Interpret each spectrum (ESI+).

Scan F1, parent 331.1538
91.054 [0.108] "C7H7+"; 119.049 [0.138] "C8H7O+"; 121.065 [0.106] "C8H9O+"; 129.070 [0.106] "C10H9+"; 137.060 [0.735] "C8H9O2+"; 149.060 [0.727] "C9H9O2+"; 151.075 [1.000] "C9H11O2+"; 161.060 [0.105] "C10H9O2+"; 163.075 [0.275] "C10H11O2+"; 177.055 [0.303] "C10H9O3+"
189.090 [0.360] "C12H13O2+"; 195.080 [0.154] "C14H11O+"; 223.075 [0.115]; 227.107 [0.316] "C15H15O2+"; 253.121 [0.142]; 255.102 [0.351] "C16H15O3+ loss of C3H8O2"; 285.112 [0.186] "C17H17O4+ loss of C2H6O"; 287.128 [0.257] "C17H19O4+ loss of C2H4O"
Call: Composition C19H23O5+; not identified further. Elutes at 183 s.

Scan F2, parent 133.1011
55.055 [0.021] "C4H7+ loss of C6H6"; 79.054 [0.026] "C6H7+ loss of C4H6"; 91.054 [0.132] "C7H7+ loss of C3H6"; 93.070 [0.032] "C7H9+ loss of C3H4"; 105.070 [0.517] "C8H9+ loss of C2H4"; 115.054 [0.018]; 117.070 [0.017]; 118.078 [0.022]; 131.085 [0.057]; 133.101 [1.000] "precursor"
Call: Composition C10H13+; not identified further. Elutes at 184 s.

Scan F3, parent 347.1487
70.065 [0.247]; 107.049 [0.168] "C7H7O+"; 121.065 [0.163] "C8H9O+"; 123.044 [0.152] "C7H7O2+"; 129.070 [0.147] "C10H9+"; 137.060 [0.127] "C8H9O2+"; 147.044 [0.395] "C9H7O2+"; 147.080 [0.131] "C10H11O+"; 149.060 [0.299] "C9H9O2+"; 153.055 [0.206] "C8H9O3+"
157.065 [0.224] "C11H9O+"; 163.075 [0.136] "C10H11O2+"; 167.070 [0.834] "C9H11O3+"; 175.075 [1.000] "C11H11O2+"; 181.086 [0.935] "C10H13O3+"; 193.086 [0.139] "C11H13O3+"; 301.107 [0.234] "C17H17O5+ loss of C2H6O"; 347.147 [0.188] "precursor"
Call: The ion is best explained as C19H23O6+. Elutes at 182 s.

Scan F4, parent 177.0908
91.054 [0.030] "C7H7+ loss of C4H6O2"; 93.070 [0.040] "C7H9+ loss of C4H4O2"; 95.085 [0.033] "C7H11+ loss of C4H2O2"; 105.070 [0.023] "C8H9+ loss of C3H4O2"; 107.085 [0.084] "C8H11+ loss of C3H2O2"; 117.070 [0.046] "C9H9+ loss of C2H4O2"; 119.086 [0.025] "C9H11+ loss of C2H2O2"; 121.065 [0.070] "C8H9O+ loss of C3H4O"; 121.101 [0.104] "C9H13+ loss of C2O2"; 131.085 [0.054] "C10H11+ loss of CH2O2"
135.080 [0.023] "C9H11O+ loss of C2H2O"; 135.117 [0.037]; 145.028 [0.036]; 149.060 [0.122] "C9H9O2+ loss of C2H4"; 149.096 [0.045] "C10H13O+ loss of CO"; 159.117 [0.030]; 162.067 [0.053] "C10H10O2+•"; 177.091 [1.000] "precursor"
Call: Composition C11H13O2+; not identified further. Elutes at 184 s.

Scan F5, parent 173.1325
81.070 [0.015]; 91.054 [0.023] "C7H7+ loss of C6H10"; 105.070 [0.036] "C8H9+ loss of C5H8"; 117.070 [0.023] "C9H9+ loss of C4H8"; 119.085 [0.045] "C9H11+ loss of C4H6"; 129.070 [0.021] "C10H9+ loss of C3H8"; 131.085 [0.493] "C10H11+ loss of C3H6"; 143.085 [0.036] "C11H11+ loss of C2H6"; 144.093 [0.031]; 145.101 [0.181] "C11H13+ loss of C2H4"
158.109 [0.154] "C12H14+•"; 171.117 [0.021]; 173.132 [1.000] "precursor"
Call: Composition C13H17+; not identified further. Elutes at 183 s.

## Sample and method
Source given for the study: environmental samples
Instrument: Q Exactive
Preparation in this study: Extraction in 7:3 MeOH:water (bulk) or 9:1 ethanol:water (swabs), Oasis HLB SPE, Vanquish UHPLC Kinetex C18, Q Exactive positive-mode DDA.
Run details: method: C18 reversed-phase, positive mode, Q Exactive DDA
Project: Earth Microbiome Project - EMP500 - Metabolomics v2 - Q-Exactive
